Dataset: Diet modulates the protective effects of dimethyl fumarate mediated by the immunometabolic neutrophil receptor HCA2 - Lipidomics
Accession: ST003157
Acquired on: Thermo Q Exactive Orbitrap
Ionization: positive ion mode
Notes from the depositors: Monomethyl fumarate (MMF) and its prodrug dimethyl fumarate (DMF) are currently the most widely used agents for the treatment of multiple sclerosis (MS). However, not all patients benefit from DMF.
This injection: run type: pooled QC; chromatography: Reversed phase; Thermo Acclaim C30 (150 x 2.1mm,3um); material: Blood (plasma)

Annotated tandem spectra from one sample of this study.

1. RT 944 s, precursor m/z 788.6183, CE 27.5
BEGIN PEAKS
[184.0740,100] "C5H15NO4P+"
[185.0775,6]
END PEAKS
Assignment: Ion C44H87NO8P+, likely [M+H]+ of C44H86NO8P; structure open. Class: Glycerophospholipids. Estimated probability 0.99.

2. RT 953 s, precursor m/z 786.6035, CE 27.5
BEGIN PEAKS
[91.9524,5]
[184.0739,100] "C5H15NO4P+"
END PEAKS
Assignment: Level 3: PC 36:2 | C44H84NO8P | [M+H]+. Only the total of carbons and double bonds is known.

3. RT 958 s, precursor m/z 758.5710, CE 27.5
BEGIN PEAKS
[86.0968,4]
[91.9486,5]
[91.9547,4]
[184.0739,100] "C5H15NO4P+"
END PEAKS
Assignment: Level 3: PC 34:2 | C42H80NO8P | [M+H]+.

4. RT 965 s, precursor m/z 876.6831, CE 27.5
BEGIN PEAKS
[78.8962,4]
[91.9490,15]
[91.9551,9]
[94.8603,4]
[184.0739,100] "C5H15NO4P+"
[499.6784,5]
[524.1862,5]
[734.1642,6]
END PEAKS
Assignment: Lipid: PC O-44:6 (C52H94NO7P, [M+H]+).

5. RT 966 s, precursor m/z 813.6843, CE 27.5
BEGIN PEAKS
[86.0969,4] "C5H12N+"
[184.0740,100] "C5H15NO4P+"
END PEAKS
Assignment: Lipid: SM 42:2;O2 (C47H93N2O6P, [M+H]+). Sum composition; the individual chains are not resolved.

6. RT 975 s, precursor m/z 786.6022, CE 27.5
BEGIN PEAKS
[86.0971,4]
[91.9494,4]
[184.0740,100] "C5H15NO4P+"
END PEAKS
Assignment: Level 3: PC 36:2 | C44H84NO8P | [M+H]+.

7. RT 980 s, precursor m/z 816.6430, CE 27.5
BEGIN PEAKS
[86.0967,5] "C5H12N+"
[87.0572,4]
[90.8748,4]
[91.9485,9]
[91.9543,7]
[137.8565,5]
[167.9460,4]
[184.0740,100] "C5H15NO4P+"
[185.0779,11]
[342.2981,4]
[432.4758,4]
[667.8293,5]
[778.5027,4]
END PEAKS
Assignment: Level 3: PC 38:1 | C46H90NO8P | [M+H]+. Sum composition; the individual chains are not resolved.

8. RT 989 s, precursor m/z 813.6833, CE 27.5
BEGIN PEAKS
[86.0967,4] "C5H12N+"
[91.9522,6]
[184.0740,100] "C5H15NO4P+"
END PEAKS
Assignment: Level 3: SM 42:2;O2 | C47H93N2O6P | [M+H]+. Sum composition; the individual chains are not resolved.

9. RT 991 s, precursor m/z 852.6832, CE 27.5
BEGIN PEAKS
[86.0967,4]
[91.9510,12]
[184.0739,100] "C5H15NO4P+"
END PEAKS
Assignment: [M+H]+ of PC O-42:4, C50H94NO7P (rule-based lipid annotation). Sum composition; the individual chains are not resolved.

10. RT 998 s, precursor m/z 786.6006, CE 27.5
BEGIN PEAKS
[86.0968,3]
[91.9527,8]
[184.0738,100] "C5H15NO4P+"
END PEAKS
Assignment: [M+H]+ of PC 36:2, C44H84NO8P (rule-based lipid annotation).

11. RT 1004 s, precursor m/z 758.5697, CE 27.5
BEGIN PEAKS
[86.0968,3]
[91.9471,4]
[91.9524,11]
[184.0740,100] "C5H15NO4P+"
END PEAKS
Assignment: phosphatidylcholine; PC 34:2; C42H80NO8P; [M+H]+.

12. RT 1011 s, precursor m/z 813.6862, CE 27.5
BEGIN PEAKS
[86.0967,3]
[91.9510,14]
[184.0739,100] "C5H15NO4P+"
[328.2812,4]
[403.9792,3]
[614.2642,4]
[739.9672,3]
[788.6242,4]
[798.8003,3]
END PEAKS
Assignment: Fragments are those of a sphingomyelin. Mass fits SM 42:2;O2, C47H93N2O6P, as [M+H]+. Only the total of carbons and double bonds is known.

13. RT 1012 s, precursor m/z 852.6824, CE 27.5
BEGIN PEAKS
[86.0966,5] "C5H12N+"
[91.9484,4]
[91.9543,4]
[184.0739,100] "C5H15NO4P+"
END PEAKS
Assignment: Lipid: PC O-42:4 (C50H94NO7P, [M+H]+).

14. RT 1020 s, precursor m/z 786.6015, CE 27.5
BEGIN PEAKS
[57.0341,3]
[57.0703,7] "C4H9+"
[71.0858,9] "C5H11+"
[85.1015,7] "C6H13+"
[91.9531,6]
[184.0739,100] "C5H15NO4P+"
END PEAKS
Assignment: phosphatidylcholine; PC 36:2; C44H84NO8P; [M+H]+.

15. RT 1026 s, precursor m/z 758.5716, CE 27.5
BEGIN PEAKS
[91.9496,12]
[91.9558,5]
[182.8253,3]
[184.0739,100] "C5H15NO4P+"
[512.4942,3]
[600.8653,3]
[607.4307,3]
[675.4702,3]
END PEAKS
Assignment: phosphatidylcholine; PC 34:2; C42H80NO8P; [M+H]+.

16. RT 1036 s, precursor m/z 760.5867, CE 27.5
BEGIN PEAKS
[91.9520,18]
[184.0739,100] "C5H15NO4P+"
[449.2949,4]
[548.1758,4]
[630.8555,5]
END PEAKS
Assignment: Fragments are those of a phosphatidylcholine. Mass fits PC 34:1, C42H82NO8P, as [M+H]+. Sum composition; the individual chains are not resolved.

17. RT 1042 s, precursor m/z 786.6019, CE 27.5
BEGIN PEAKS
[86.0966,4] "C5H12N+"
[91.9488,4]
[91.9545,6]
[184.0740,100] "C5H15NO4P+"
[554.7781,3]
END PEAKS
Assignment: phosphatidylcholine; PC 36:2; C44H84NO8P; [M+H]+.

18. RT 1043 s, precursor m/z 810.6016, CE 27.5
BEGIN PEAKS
[86.0968,6] "C5H12N+"
[91.9513,22]
[184.0739,100] "C5H15NO4P+"
[594.7032,6]
[734.2893,6]
END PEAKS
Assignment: Lipid: PC 38:4 (C46H84NO8P, [M+H]+).

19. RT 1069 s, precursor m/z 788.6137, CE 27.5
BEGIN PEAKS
[57.0339,4] "C3H5O+"
[57.0704,13] "C4H9+"
[71.0859,16] "C5H11+"
[85.1016,7] "C6H13+"
[86.0968,4] "C5H12N+"
[91.9503,14]
[100.0602,4]
[184.0741,100] "C5H15NO4P+"
[185.0783,8]
[224.9517,4]
[259.1947,4]
[315.0332,4]
[647.6424,8]
END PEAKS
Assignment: [M+H]+ of PC 36:1, C44H86NO8P (rule-based lipid annotation).

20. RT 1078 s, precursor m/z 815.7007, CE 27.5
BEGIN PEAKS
[86.0967,3]
[91.9485,7]
[91.9546,4]
[184.0740,100] "C5H15NO4P+"
[410.7837,3]
[535.8100,4]
END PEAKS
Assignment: Level 3: SM 42:1;O2 | C47H95N2O6P | [M+H]+.

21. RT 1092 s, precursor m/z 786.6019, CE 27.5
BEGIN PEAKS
[91.9508,9]
[126.1505,4]
[153.1255,3]
[164.9998,3]
[184.0740,100] "C5H15NO4P+"
END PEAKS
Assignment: Fragments are those of a phosphatidylcholine. Mass fits PC 36:2, C44H84NO8P, as [M+H]+. Sum composition; the individual chains are not resolved.

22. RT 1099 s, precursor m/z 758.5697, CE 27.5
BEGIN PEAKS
[68.9597,4]
[79.9594,4]
[91.9495,14]
[147.1622,4]
[184.0741,100] "C5H15NO4P+"
[320.3082,5]
[409.8238,4]
[442.6961,5]
[682.0248,5]
END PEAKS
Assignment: [M+H]+ of PC 34:2, C42H80NO8P (rule-based lipid annotation).
